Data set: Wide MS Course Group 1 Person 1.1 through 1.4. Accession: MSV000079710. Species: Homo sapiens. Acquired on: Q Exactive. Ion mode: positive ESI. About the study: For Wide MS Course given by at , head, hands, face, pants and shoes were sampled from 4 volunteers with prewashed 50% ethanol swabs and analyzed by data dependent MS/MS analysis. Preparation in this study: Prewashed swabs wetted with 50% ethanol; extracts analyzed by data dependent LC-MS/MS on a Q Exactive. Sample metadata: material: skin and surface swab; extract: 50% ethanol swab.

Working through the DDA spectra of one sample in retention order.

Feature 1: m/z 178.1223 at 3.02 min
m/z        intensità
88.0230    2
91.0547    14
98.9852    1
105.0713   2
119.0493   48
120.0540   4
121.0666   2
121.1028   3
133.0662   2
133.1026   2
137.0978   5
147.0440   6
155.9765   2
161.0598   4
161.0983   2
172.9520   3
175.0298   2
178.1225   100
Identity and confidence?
Ion formula C11H16NO+; adduct and structure open.
Assigned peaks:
91.0547 = C7H7+ (loss of C4H9NO)
119.0493 = C8H7O+ (loss of C3H9N)
178.1225 = C11H16NO+ precursor

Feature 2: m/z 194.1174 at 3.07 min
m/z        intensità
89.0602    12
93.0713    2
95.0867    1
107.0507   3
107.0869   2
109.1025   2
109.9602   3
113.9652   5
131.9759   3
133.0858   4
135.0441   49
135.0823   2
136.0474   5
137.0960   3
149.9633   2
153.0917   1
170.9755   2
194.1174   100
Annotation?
Ion formula C11H16NO2+; adduct and structure open.
Assigned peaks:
135.0441 = C8H7O2+ (loss of C3H9N)
137.0960 = C9H13O+ (loss of C2H3NO)
194.1174 = C11H16NO2+ precursor

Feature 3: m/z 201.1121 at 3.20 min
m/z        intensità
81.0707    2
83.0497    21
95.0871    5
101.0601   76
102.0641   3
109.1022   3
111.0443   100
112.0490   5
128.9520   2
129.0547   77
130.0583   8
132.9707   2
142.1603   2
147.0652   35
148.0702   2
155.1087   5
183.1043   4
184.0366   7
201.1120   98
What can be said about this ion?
Ion formula C10H17O4+; adduct and structure open.
Assigned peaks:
83.0497 = C5H7O+
101.0601 = C5H9O2+
111.0443 = C6H7O2+ (loss of C4H10O2)
129.0547 = C6H9O3+ (loss of C4H8O)
147.0652 = C6H11O4+ (loss of C4H6)
201.1120 = C10H17O4+ precursor

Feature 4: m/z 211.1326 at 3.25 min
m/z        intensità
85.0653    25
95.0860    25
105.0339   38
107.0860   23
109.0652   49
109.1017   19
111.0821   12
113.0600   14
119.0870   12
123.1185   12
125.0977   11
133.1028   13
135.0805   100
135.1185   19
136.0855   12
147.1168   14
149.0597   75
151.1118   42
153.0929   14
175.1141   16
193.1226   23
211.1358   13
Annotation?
Ion formula C12H19O3+; adduct and structure open.
Assigned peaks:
85.0653 = C5H9O+
95.0860 = C7H11+
105.0339 = C7H5O+
107.0860 = C8H11+
109.0652 = C7H9O+
109.1017 = C8H13+
113.0600 = C6H9O2+ (loss of C6H10O)
135.0805 = C9H11O+ (loss of C3H8O2)
147.1168 = C11H15+ (loss of CH2O2 + H2O)
149.0597 = C9H9O2+ (loss of C3H10O)
151.1118 = C10H15O+ (loss of C2H4O2)
193.1226 = C12H17O2+ (loss of H2O)
211.1358 = C12H19O3+ precursor

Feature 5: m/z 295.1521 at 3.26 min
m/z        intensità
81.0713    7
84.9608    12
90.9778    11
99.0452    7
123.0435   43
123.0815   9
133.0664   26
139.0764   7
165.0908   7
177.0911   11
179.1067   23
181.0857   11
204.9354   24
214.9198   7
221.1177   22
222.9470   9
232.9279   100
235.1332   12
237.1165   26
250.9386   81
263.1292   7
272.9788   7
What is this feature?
Unknown.

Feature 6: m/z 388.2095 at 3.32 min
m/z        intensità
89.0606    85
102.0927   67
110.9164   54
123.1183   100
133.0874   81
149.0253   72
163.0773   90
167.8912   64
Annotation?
No confident match or formula.

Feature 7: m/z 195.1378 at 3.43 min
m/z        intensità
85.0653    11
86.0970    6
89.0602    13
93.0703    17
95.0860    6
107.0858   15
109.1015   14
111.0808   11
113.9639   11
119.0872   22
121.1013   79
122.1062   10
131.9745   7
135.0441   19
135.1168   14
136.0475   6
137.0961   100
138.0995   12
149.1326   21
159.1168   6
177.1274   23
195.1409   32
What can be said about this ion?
Ion formula C12H19O2+; adduct and structure open.
Assigned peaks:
85.0653 = C5H9O+
93.0703 = C7H9+
95.0860 = C7H11+
107.0858 = C8H11+ (loss of C4H8O2)
109.1015 = C8H13+ (loss of C4H6O2)
111.0808 = C7H11O+ (loss of C5H8O)
121.1013 = C9H13+ (loss of C3H6O2)
135.1168 = C10H15+ (loss of C2H4O2)
137.0961 = C9H13O+ (loss of C3H6O)
149.1326 = C11H17+ (loss of CH2O2)
159.1168 = C12H15+ (loss of 2 H2O)
177.1274 = C12H17O+ (loss of H2O)
195.1409 = C12H19O2+ precursor

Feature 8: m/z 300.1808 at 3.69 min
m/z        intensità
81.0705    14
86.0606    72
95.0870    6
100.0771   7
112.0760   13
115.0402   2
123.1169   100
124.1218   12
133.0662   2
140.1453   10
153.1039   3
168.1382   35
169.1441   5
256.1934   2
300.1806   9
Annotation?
Ion formula C15H26NO5+; adduct and structure open.
Assigned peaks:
81.0705 = C6H9+
86.0606 = C4H8NO+
112.0760 = C6H10NO+
123.1169 = C9H15+
168.1382 = C10H18NO+
300.1806 = C15H26NO5+ precursor
